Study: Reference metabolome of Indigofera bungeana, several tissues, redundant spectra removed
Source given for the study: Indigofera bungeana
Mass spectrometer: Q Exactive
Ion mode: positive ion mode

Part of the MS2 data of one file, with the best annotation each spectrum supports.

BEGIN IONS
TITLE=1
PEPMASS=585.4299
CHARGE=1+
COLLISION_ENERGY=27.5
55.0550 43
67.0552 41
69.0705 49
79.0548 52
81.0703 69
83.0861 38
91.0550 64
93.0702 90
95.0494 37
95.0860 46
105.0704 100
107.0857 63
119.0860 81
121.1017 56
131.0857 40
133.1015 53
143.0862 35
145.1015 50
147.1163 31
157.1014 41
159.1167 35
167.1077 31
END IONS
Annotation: Peaks explained: 119.0860 C9H11+, 105.0704 C8H9+, 93.0702 C7H9+. C40H57O3+; most likely C40H56O3 as [M+H]+. No structure assigned. Likely class: Prenol lipids. Estimated probability 0.91.

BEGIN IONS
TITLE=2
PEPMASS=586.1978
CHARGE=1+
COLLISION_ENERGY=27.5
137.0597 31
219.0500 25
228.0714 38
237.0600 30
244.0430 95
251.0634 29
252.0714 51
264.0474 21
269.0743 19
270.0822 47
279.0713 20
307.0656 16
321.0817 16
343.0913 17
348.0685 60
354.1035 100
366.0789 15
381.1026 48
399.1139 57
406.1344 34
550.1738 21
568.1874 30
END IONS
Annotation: Main product ions: 399.1139 C14H23O13+, 381.1026 C14H21O12+, 354.1035 C12H20NO11+, 270.0822 C8H16NO9+, 252.0714 C8H14NO8+, 228.0714 C6H14NO8+. Precursor ion composition C22H36NO17+; no structure assigned.

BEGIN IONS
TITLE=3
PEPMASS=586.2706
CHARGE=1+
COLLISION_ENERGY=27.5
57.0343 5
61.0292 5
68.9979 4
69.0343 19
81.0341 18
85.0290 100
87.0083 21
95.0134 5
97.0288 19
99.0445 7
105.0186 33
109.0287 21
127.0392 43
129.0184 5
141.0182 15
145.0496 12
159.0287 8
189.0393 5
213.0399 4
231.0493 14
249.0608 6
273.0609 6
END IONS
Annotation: C24H44NO15+; most likely C24H40O15 as [M+NH4]+. No structure assigned. Estimated probability 0.95.

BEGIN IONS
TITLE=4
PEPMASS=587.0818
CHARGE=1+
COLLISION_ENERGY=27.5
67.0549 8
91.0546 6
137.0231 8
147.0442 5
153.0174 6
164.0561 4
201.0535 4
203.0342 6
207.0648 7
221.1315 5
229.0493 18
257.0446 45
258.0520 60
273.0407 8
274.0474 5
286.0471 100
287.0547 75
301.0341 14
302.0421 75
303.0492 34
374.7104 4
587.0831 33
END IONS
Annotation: Fragment formulas: 303.0492 C15H11O7+, 287.0547 C15H11O6+, 257.0446 C14H9O5+, 229.0493 C13H9O4+. C30H19O13+; most likely C30H18O13 as [M+H]+. No structure assigned. Likely class: Flavonoids. Estimated probability 0.94.

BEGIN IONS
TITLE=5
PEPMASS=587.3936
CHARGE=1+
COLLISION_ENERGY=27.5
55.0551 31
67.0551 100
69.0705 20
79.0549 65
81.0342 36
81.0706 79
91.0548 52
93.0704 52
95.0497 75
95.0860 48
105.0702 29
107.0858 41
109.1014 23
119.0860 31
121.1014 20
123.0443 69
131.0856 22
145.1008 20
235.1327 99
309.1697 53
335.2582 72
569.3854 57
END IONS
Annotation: Fragments: 235.1327 C14H19O3+, 95.0497 C6H7O+, 81.0706 C6H9+, 67.0551 C5H7+. The ion is C35H55O7+. Estimated probability 0.97.

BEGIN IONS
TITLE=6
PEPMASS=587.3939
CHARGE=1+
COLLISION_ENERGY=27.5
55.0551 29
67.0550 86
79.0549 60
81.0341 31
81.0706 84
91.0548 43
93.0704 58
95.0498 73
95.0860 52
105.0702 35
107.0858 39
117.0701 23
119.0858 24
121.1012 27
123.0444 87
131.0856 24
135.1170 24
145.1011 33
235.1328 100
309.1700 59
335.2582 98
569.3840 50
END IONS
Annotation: Fragment formulas: 335.2582 C21H35O3+, 235.1328 C14H19O3+, 123.0444 C7H7O2+. The ion is C35H55O7+. Estimated probability 0.97.

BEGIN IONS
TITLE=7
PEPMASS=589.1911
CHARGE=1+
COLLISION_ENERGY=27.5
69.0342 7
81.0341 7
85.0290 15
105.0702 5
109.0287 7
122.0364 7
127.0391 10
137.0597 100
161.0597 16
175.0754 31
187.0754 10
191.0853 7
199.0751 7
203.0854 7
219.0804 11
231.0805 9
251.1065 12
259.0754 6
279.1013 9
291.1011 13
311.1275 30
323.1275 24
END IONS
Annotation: Peaks explained: 175.0754 C11H11O2+, 137.0597 C8H9O2+. The ion is C29H33O13+. Estimated probability 0.99.

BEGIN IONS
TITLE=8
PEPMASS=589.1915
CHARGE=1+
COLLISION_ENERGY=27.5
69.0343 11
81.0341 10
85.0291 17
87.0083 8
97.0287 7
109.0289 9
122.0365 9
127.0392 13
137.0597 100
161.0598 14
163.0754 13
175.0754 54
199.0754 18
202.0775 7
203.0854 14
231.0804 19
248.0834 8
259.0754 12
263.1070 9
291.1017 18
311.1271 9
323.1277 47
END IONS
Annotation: Assigned ions: 323.1277 C20H19O4+, 291.1017 C19H15O3+, 231.0804 C17H11O+, 199.0754 C13H11O2+, 175.0754 C11H11O2+, 137.0597 C8H9O2+. The ion is C29H33O13+. Estimated probability 0.99.
